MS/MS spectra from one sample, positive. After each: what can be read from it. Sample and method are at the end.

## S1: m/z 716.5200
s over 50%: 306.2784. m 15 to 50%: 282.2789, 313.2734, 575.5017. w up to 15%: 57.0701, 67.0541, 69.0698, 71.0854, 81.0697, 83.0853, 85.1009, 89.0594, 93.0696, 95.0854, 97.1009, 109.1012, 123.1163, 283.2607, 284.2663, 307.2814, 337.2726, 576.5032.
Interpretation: [M+H]+ of PE 34:2, C39H74NO8P (rule-based lipid annotation). Only the total of carbons and double bonds is known. Retention time: 8.3 min.
Peak formulas, by exact mass: 57.0701 C4H9+; 67.0541 C5H7+; 71.0854 C5H11+; 81.0697 C6H9+; 83.0853 C6H11+; 85.1009 C6H13+; 95.0854 C7H11+; 97.1009 C7H13+; 109.1012 C8H13+; 282.2789 C18H36NO+; 306.2784 C20H36NO+; 313.2734 C19H37O3+; 575.5017 C37H67O4+

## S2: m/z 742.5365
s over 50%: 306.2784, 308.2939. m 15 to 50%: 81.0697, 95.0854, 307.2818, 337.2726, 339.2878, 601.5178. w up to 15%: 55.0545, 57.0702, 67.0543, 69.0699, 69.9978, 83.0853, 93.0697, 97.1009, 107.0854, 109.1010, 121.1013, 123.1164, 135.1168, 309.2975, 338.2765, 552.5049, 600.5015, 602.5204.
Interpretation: [M+H]+ of PE 36:3, C41H76NO8P (rule-based lipid annotation). Only the total of carbons and double bonds is known. Retention time: 8.4 min.
Peak formulas, by exact mass: 55.0545 C4H7+; 67.0543 C5H7+; 69.0699 C5H9+; 81.0697 C6H9+; 83.0853 C6H11+; 93.0697 C7H9+; 95.0854 C7H11+; 97.1009 C7H13+; 109.1010 C8H13+; 121.1013 C9H13+; 135.1168 C10H15+; 306.2784 C20H36NO+; 308.2939 C20H38NO+; 337.2726 C21H37O3+; 339.2878 C21H39O3+; 601.5178 C39H69O4+

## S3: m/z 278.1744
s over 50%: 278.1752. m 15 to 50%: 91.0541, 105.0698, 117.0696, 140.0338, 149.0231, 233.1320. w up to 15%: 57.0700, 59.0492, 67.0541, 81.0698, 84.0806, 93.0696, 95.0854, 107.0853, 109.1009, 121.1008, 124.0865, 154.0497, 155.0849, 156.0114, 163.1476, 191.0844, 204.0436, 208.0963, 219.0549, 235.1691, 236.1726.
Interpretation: Likely formula C16H23NO3 ([M+H]+, ion C16H24NO3+). Retention time: 8.5 min.
Peak formulas, by exact mass: 57.0700 C4H9+; 59.0492 C3H7O+; 67.0541 C5H7+; 81.0698 C6H9+; 84.0806 C5H10N+; 91.0541 C7H7+; 93.0696 C7H9+; 95.0854 C7H11+; 105.0698 C8H9+; 107.0853 C8H11+; 109.1009 C8H13+; 117.0696 C9H9+; 121.1008 C9H13+; 140.0338 C6H6NO3+; 149.0231 C8H5O3+; 154.0497 C7H8NO3+; 163.1476 C12H19+; 208.0963 C11H14NO3+ (loss of C5H10); 235.1691 C15H23O2+ (loss of HNCO); 278.1752 C16H24NO3+ precursor
Ranked candidates for C16H23NO3 [M+H]+: Cordypyridone B, C=CC1(C)CC(C)CC(C)C1c1c(O)ccn(O)c1=O, p=0.11; CC1CC(C)C2c3c(ccn(O)c3=O)OC(C)C2(C)C1, p=0.07; Asperpyridone A, COn1ccc2c(c1=O)C1C(C)CC(C)CC1C(C)O2, p=0.04; none of these, p=0.78

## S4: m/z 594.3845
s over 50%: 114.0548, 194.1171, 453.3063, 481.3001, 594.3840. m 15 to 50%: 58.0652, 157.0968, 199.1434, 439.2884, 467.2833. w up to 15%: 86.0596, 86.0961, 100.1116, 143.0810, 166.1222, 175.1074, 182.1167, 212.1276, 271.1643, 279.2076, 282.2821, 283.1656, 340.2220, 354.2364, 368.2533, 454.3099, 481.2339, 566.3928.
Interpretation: Formula C30H51N5O7, ion [M+H]+. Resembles Destruxin B (CCC(C)C1NC(=O)C2CCCN2C(=O)C(CC(C)C)OC(=O)CCNC(=O)C(C)N(C)C(=O)C(C(C)C)N(C)C1=O) but not peak for peak; possibly an isomer. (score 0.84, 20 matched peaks). Retention time: 8.8 min.
Peak formulas, by exact mass: 58.0652 C3H8N+; 86.0596 C4H8NO+; 86.0961 C5H12N+; 114.0548 C5H8NO2+; 157.0968 C7H13N2O2+; 175.1074 C7H15N2O3+; 182.1167 C10H16NO2+; 194.1171 C11H16NO2+; 199.1434 C10H19N2O2+; 212.1276 C11H18NO3+; 271.1643 C13H23N2O4+; 283.1656 C14H23N2O4+; 340.2220 C17H30N3O4+; 368.2533 C19H34N3O4+; 453.3063 C23H41N4O5+; 481.3001 C24H41N4O6+; 594.3840 C30H52N5O7+ precursor

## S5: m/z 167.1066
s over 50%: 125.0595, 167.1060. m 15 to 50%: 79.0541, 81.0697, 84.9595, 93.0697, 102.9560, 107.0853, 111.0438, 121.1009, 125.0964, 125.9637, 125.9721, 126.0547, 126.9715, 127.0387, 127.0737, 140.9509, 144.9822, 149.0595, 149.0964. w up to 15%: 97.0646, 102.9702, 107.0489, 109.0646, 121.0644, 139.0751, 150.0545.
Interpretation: Ion formula C10H15O2+; adduct and structure open. Retention time: 8.8 min.
Peak formulas, by exact mass: 79.0541 C6H7+ (loss of C4H8O2); 81.0697 C6H9+ (loss of C4H6O2); 93.0697 C7H9+ (loss of C3H6O2); 97.0646 C6H9O+ (loss of C4H6O); 107.0489 C7H7O+ (loss of C3H8O); 107.0853 C8H11+ (loss of C2H4O2); 109.0646 C7H9O+ (loss of C3H6O); 111.0438 C6H7O2+ (loss of C4H8); 121.0644 C8H9O+ (loss of C2H6O); 121.1009 C9H13+ (loss of CH2O2); 125.0595 C7H9O2+ (loss of C3H6); 125.0964 C8H13O+ (loss of C2H2O); 139.0751 C8H11O2+ (loss of C2H4); 149.0964 C10H13O+ (loss of H2O); 167.1060 C10H15O2+ precursor

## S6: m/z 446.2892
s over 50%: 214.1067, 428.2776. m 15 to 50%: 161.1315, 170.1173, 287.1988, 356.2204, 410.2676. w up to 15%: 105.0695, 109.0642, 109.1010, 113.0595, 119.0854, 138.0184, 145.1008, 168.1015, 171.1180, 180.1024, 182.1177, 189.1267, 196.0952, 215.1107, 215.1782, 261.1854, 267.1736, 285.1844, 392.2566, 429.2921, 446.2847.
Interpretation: Likely formula C26H39NO5 ([M+H]+, ion C26H40NO5+). Retention time: 8.8 min.
Peak formulas, by exact mass: 105.0695 C8H9+; 109.0642 C7H9O+; 109.1010 C8H13+; 113.0595 C6H9O2+; 119.0854 C9H11+; 138.0184 C6H4NO3+; 145.1008 C11H13+; 161.1315 C12H17+; 168.1015 C9H14NO2+; 170.1173 C9H16NO2+; 180.1024 C10H14NO2+; 182.1177 C10H16NO2+; 189.1267 C13H17O+; 214.1067 C10H16NO4+; 215.1782 C16H23+; 267.1736 C19H23O+; 285.1844 C19H25O2+; 356.2204 C22H30NO3+ (loss of C4H10O2); 392.2566 C26H34NO2+ (loss of 3 H2O); 410.2676 C26H36NO3+ (loss of 2 H2O); 428.2776 C26H38NO4+ (loss of H2O); 446.2847 C26H40NO5+ precursor

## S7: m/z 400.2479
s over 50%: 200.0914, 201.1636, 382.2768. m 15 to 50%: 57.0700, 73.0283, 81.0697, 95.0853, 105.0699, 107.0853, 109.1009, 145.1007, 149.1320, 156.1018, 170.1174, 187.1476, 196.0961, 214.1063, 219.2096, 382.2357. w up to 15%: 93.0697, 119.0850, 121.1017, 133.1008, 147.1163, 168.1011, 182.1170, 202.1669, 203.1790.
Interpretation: Likely formula C24H33NO4 ([M+H]+, ion C24H34NO4+). Retention time: 8.8 min.
Peak formulas, by exact mass: 57.0700 C4H9+; 73.0283 C3H5O2+; 81.0697 C6H9+; 93.0697 C7H9+; 95.0853 C7H11+; 105.0699 C8H9+; 107.0853 C8H11+; 109.1009 C8H13+; 119.0850 C9H11+; 121.1017 C9H13+; 133.1008 C10H13+; 145.1007 C11H13+; 147.1163 C11H15+; 149.1320 C11H17+; 156.1018 C8H14NO2+; 168.1011 C9H14NO2+; 170.1174 C9H16NO2+; 182.1170 C10H16NO2+; 187.1476 C14H19+; 196.0961 C10H14NO3+; 200.0914 C9H14NO4+; 201.1636 C15H21+; 203.1790 C15H23+; 214.1063 C10H16NO4+; 219.2096 C16H27+; 382.2357 C24H32NO3+ (loss of H2O)
Ranked candidates for C24H33NO4 [M+H]+: CC=CC=CC1C=CC2CC(C)CCC2C1(C)C(=O)C1C(=O)NC(C(C)O)C1=O, p=0.17; CC=CC=CC1C=CC2CC(C)CCC2C1(C)C(=O)C1=C(O)C(CO)N(C)C1=O (in silico), p=0.07; none of these, p=0.76

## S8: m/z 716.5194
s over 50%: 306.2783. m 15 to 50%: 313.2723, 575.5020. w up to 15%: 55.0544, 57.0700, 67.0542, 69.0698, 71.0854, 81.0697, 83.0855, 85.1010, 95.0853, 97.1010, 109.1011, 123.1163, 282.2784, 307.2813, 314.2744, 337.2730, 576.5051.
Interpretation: Lipid PE 34:2 (C39H74NO8P, [M+H]+); chains and positions are not fixed. Retention time: 8.9 min.
Peak formulas, by exact mass: 57.0700 C4H9+; 67.0542 C5H7+; 71.0854 C5H11+; 81.0697 C6H9+; 83.0855 C6H11+; 85.1010 C6H13+; 95.0853 C7H11+; 109.1011 C8H13+; 282.2784 C18H36NO+; 306.2783 C20H36NO+; 313.2723 C19H37O3+; 575.5020 C37H67O4+

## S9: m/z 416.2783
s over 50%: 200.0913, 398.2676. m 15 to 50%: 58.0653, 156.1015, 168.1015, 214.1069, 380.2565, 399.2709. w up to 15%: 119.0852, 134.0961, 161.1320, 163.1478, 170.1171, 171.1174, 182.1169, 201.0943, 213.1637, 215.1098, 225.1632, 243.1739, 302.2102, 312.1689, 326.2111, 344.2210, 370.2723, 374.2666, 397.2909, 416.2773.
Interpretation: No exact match. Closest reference: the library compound, CCC(C)c1c(O)c(C(=O)C2C3C(C)CC(C)CC3C=CC2C2(C)OC2C)c(O)n1C ([M+H]+ 430.2952), shifted by -14.0157 (-CH2). Likely C25H37NO4, observed as [M+H]+. Most simply one CH2 fewer (demethylated form or lower homolog), position undetermined. The formula is firmer than the structure. Retention time: 9.2 min.
Peak formulas, by exact mass: 119.0852 C9H11+; 156.1015 C8H14NO2+; 161.1320 C12H17+; 163.1478 C12H19+; 168.1015 C9H14NO2+; 170.1171 C9H16NO2+; 171.1174 C13H15+; 182.1169 C10H16NO2+; 200.0913 C9H14NO4+; 213.1637 C16H21+; 214.1069 C10H16NO4+; 225.1632 C17H21+; 243.1739 C17H23O+; 302.2102 C19H28NO2+; 326.2111 C21H28NO2+ (loss of C4H10O2); 344.2210 C21H30NO3+ (loss of C4H8O); 370.2723 C24H36NO2+ (loss of CH2O2); 380.2565 C25H34NO2+ (loss of 2 H2O); 398.2676 C25H36NO3+ (loss of H2O); 416.2773 C25H38NO4+ precursor

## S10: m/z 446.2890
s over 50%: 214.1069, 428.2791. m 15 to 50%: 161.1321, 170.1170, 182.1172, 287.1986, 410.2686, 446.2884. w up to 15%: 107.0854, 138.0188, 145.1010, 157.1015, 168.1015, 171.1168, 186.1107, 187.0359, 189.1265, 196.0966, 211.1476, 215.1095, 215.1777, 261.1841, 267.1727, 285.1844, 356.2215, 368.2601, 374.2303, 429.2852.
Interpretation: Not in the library, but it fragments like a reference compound (CCC(C)c1c(O)c(C(=O)C2C3C(C)CC(C)CC3C=CC2C2(C)OC2C)c(O)n1C) offset by +15.9949 = +O. Ion C26H40NO5+, neutral C26H39NO5. Treat the relationship as a lead only. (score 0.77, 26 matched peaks). Retention time: 9.2 min.
Peak formulas, by exact mass: 107.0854 C8H11+; 145.1010 C11H13+; 161.1321 C12H17+; 168.1015 C9H14NO2+; 170.1170 C9H16NO2+; 171.1168 C13H15+; 182.1172 C10H16NO2+; 189.1265 C13H17O+; 196.0966 C10H14NO3+; 214.1069 C10H16NO4+; 261.1841 C17H25O2+; 285.1844 C19H25O2+; 356.2215 C22H30NO3+ (loss of C4H10O2); 410.2686 C26H36NO3+ (loss of 2 H2O); 428.2791 C26H38NO4+ (loss of H2O); 446.2884 C26H40NO5+ precursor

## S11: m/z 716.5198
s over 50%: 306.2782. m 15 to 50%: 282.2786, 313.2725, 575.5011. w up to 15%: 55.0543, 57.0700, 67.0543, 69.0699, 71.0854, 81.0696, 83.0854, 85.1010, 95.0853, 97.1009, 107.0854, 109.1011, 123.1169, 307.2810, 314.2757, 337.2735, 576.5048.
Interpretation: PE 34:2, C39H74NO8P, [M+H]+; phosphatidylethanolamine by its class-specific fragments. Retention time: 9.2 min.
Peak formulas, by exact mass: 57.0700 C4H9+; 67.0543 C5H7+; 69.0699 C5H9+; 71.0854 C5H11+; 81.0696 C6H9+; 83.0854 C6H11+; 85.1010 C6H13+; 95.0853 C7H11+; 109.1011 C8H13+; 123.1169 C9H15+; 282.2786 C18H36NO+; 306.2782 C20H36NO+; 313.2725 C19H37O3+; 575.5011 C37H67O4+

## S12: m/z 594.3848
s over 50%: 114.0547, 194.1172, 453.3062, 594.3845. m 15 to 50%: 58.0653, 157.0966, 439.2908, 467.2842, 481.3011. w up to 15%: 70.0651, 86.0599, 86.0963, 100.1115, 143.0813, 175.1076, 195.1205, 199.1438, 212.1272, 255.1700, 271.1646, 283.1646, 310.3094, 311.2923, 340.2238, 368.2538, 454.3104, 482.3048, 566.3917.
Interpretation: Likely formula C30H51N5O7 ([M+H]+, ion C30H52N5O7+). Retention time: 9.3 min.
Peak formulas, by exact mass: 58.0653 C3H8N+; 70.0651 C4H8N+; 86.0599 C4H8NO+; 86.0963 C5H12N+; 100.1115 C6H14N+; 114.0547 C5H8NO2+; 143.0813 C6H11N2O2+; 157.0966 C7H13N2O2+; 175.1076 C7H15N2O3+; 194.1172 C11H16NO2+; 199.1438 C10H19N2O2+; 212.1272 C11H18NO3+; 255.1700 C13H23N2O3+; 271.1646 C13H23N2O4+; 283.1646 C14H23N2O4+; 310.3094 C20H40NO+; 340.2238 C19H32O5+•; 368.2538 C19H34N3O4+; 439.2908 C22H39N4O5+; 453.3062 C23H41N4O5+; 467.2842 C23H39N4O6+; 481.3011 C24H41N4O6+; 566.3917 C29H52N5O6+ (loss of CO); 594.3845 C30H52N5O7+ precursor
Ranked candidates for C30H51N5O7 [M+H]+: Destruxin B, CCC(C)C1N=C(O)C2CCCN2C(=O)C(CC(C)C)OC(=O)CCN=C(O)C(C)N(C)C(=O)C(C(C)C)N(C)C1=O, p=0.10; Bursaphelocide-B, CCC(C)C1N=C(O)C2CCCN2C(=O)C(C(C)CC)OC(=O)CCN=C(O)C(C)N(C)C(=O)C(C(C)C)N(C)C1=O, p=0.05; none of these, p=0.85

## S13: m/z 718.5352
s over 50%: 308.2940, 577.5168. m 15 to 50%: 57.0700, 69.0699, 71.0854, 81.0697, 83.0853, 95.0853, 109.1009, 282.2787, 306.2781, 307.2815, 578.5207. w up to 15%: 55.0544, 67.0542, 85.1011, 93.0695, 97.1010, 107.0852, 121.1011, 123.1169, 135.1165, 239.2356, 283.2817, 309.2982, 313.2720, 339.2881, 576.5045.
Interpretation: [M+H]+ of PE 34:1, C39H76NO8P (rule-based lipid annotation). Sum composition; the individual chains are not resolved. Retention time: 9.4 min.
Peak formulas, by exact mass: 55.0544 C4H7+; 57.0700 C4H9+; 67.0542 C5H7+; 69.0699 C5H9+; 71.0854 C5H11+; 81.0697 C6H9+; 83.0853 C6H11+; 85.1011 C6H13+; 93.0695 C7H9+; 95.0853 C7H11+; 97.1010 C7H13+; 107.0852 C8H11+; 109.1009 C8H13+; 121.1011 C9H13+; 123.1169 C9H15+; 135.1165 C10H15+; 239.2356 C16H31O+; 282.2787 C18H36NO+; 306.2781 C20H36NO+; 308.2940 C20H38NO+; 313.2720 C19H37O3+; 339.2881 C21H39O3+; 577.5168 C37H69O4+

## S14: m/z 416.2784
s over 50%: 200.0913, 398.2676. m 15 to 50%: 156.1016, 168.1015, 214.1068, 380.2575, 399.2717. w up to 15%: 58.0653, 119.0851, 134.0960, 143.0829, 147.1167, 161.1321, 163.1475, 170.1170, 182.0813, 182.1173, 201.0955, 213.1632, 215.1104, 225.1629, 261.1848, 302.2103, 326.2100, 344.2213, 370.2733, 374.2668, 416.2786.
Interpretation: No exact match. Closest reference: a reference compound, CCC(C)c1c(O)c(C(=O)C2C3C(C)CC(C)CC3C=CC2C2(C)OC2C)c(O)n1C ([M+H]+ 430.2952), shifted by -14.0157 (-CH2). Likely C25H37NO4, observed as [M+H]+. Probably one CH2 fewer (demethylated form or lower homolog); the site is not known. The link is tentative. Retention time: 9.5 min.
Peak formulas, by exact mass: 119.0851 C9H11+; 147.1167 C11H15+; 156.1016 C8H14NO2+; 161.1321 C12H17+; 163.1475 C12H19+; 168.1015 C9H14NO2+; 170.1170 C9H16NO2+; 182.0813 C9H12NO3+; 182.1173 C10H16NO2+; 200.0913 C9H14NO4+; 213.1632 C16H21+; 214.1068 C10H16NO4+; 225.1629 C17H21+; 261.1848 C17H25O2+; 302.2103 C19H28NO2+; 326.2100 C21H28NO2+ (loss of C4H10O2); 344.2213 C21H30NO3+ (loss of C4H8O); 370.2733 C24H36NO2+ (loss of CH2O2); 374.2668 C23H36NO3+ (loss of C2H2O); 380.2575 C25H34NO2+ (loss of 2 H2O); 398.2676 C25H36NO3+ (loss of H2O); 416.2786 C25H38NO4+ precursor

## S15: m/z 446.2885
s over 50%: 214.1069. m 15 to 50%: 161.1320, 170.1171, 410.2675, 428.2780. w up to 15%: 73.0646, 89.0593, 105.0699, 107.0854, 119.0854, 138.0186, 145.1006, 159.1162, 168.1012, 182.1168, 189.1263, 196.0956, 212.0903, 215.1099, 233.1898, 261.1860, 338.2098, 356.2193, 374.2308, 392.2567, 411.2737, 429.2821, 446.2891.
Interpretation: Level 3: related to the [M+H]+ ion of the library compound, CCC(C)c1c(O)c(C(=O)C2C3C(C)CC(C)CC3C=CC2C2(C)OC2C)c(O)n1C, with +O (+15.9949 Da). Ion C26H40NO5+, neutral C26H39NO5. Most simply an extra oxygen (hydroxylated or oxidized form), position undetermined. The formula is firmer than the structure. Retention time: 9.6 min.
Peak formulas, by exact mass: 73.0646 C4H9O+; 105.0699 C8H9+; 107.0854 C8H11+; 119.0854 C9H11+; 145.1006 C11H13+; 159.1162 C12H15+; 161.1320 C12H17+; 168.1012 C9H14NO2+; 170.1171 C9H16NO2+; 182.1168 C10H16NO2+; 189.1263 C13H17O+; 196.0956 C10H14NO3+; 214.1069 C10H16NO4+; 233.1898 C16H25O+; 374.2308 C22H32NO4+ (loss of C4H8O); 410.2675 C26H36NO3+ (loss of 2 H2O); 428.2780 C26H38NO4+ (loss of H2O); 446.2891 C26H40NO5+ precursor

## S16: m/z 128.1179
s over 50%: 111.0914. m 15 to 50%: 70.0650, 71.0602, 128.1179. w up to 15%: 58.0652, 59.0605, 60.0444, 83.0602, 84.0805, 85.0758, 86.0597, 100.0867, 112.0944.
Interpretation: Ion formula C6H14N3+; adduct and structure open. Retention time: 9.8 min.
Peak formulas, by exact mass: 58.0652 C3H8N+ (loss of C3H6N2); 59.0605 C2H7N2+ (loss of C4H7N); 70.0650 C4H8N+ (loss of C2H6N2); 71.0602 C3H7N2+ (loss of C3H7N); 85.0758 C4H9N2+ (loss of C2H5N); 100.0867 C4H10N3+ (loss of C2H4); 111.0914 C6H11N2+ (loss of NH3); 128.1179 C6H14N3+ precursor
Ranked candidates for C6H13N3 [M+H]+: 2-(2-methyl-4,5-dihydroimidazol-1-yl)ethanamine, CC1=NCCN1CCN, p=0.10; none of these, p=0.90

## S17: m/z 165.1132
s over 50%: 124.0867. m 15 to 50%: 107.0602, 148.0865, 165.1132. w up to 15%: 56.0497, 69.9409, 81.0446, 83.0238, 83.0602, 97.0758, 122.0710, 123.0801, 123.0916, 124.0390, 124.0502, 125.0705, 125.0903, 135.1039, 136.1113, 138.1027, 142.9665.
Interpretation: Ion formula C8H13N4+; adduct and structure open. Retention time: 9.9 min.
Peak formulas, by exact mass: 83.0602 C4H7N2+ (loss of C4H6N2); 107.0602 C6H7N2+ (loss of C2H6N2); 122.0710 C6H8N3+ (loss of C2H5N); 124.0867 C6H10N3+ (loss of C2H3N); 148.0865 C8H10N3+ (loss of NH3); 165.1132 C8H13N4+ precursor

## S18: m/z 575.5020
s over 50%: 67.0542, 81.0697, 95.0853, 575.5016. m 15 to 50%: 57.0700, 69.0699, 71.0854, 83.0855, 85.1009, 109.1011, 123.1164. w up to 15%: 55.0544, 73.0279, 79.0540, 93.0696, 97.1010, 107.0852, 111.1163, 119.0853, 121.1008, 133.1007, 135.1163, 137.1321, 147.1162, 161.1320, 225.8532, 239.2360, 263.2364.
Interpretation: Ion formula C37H67O4+; adduct and structure open. Retention time: 9.9 min.
Peak formulas, by exact mass: 55.0544 C4H7+; 57.0700 C4H9+; 67.0542 C5H7+; 69.0699 C5H9+; 71.0854 C5H11+; 79.0540 C6H7+; 81.0697 C6H9+; 83.0855 C6H11+; 85.1009 C6H13+; 93.0696 C7H9+; 95.0853 C7H11+; 97.1010 C7H13+; 107.0852 C8H11+; 109.1011 C8H13+; 111.1163 C8H15+; 119.0853 C9H11+; 121.1008 C9H13+; 123.1164 C9H15+; 133.1007 C10H13+; 135.1163 C10H15+; 137.1321 C10H17+; 147.1162 C11H15+; 161.1320 C12H17+; 239.2360 C16H31O+; 263.2364 C18H31O+; 575.5016 C37H67O4+ precursor

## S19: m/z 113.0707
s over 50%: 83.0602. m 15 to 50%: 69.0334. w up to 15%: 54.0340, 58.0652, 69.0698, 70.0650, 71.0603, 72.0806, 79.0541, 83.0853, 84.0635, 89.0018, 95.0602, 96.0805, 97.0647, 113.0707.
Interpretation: Ion formula C5H9N2O+; adduct and structure open. Retention time: 9.9 min.
Peak formulas, by exact mass: 54.0340 C3H4N+ (loss of C2H5NO); 69.0334 C4H5O+ (loss of CH4N2); 70.0650 C4H8N+ (loss of HNCO); 83.0602 C4H7N2+ (loss of CH2O); 95.0602 C5H7N2+ (loss of H2O); 113.0707 C5H9N2O+ precursor
Ranked candidates for C5H8N2O [M+H]+: 2H-pyrimidin-1-ylmethanol, OCN1C=CC=NC1, p=0.11; none of these, p=0.89

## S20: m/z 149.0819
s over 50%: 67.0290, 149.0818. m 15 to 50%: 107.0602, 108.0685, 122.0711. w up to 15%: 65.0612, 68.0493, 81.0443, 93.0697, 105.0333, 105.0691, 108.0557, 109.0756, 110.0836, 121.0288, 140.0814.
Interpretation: Ion formula C7H9N4+; adduct and structure open. Retention time: 9.9 min.
Peak formulas, by exact mass: 67.0290 C3H3N2+ (loss of C4H6N2); 68.0493 C4H6N+ (loss of C3H3N3); 81.0443 C4H5N2+ (loss of C3H4N2); 107.0602 C6H7N2+ (loss of CH2N2); 108.0557 C5H6N3+ (loss of C2H3N); 108.0685 C6H8N2+•; 109.0756 C6H9N2+ (loss of CN2); 122.0711 C6H8N3+ (loss of HCN); 149.0818 C7H9N4+ precursor

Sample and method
Mass spectrometer: Q Exactive
This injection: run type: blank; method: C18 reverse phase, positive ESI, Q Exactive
Data set: Chemical and Genetic Fungal Diversity
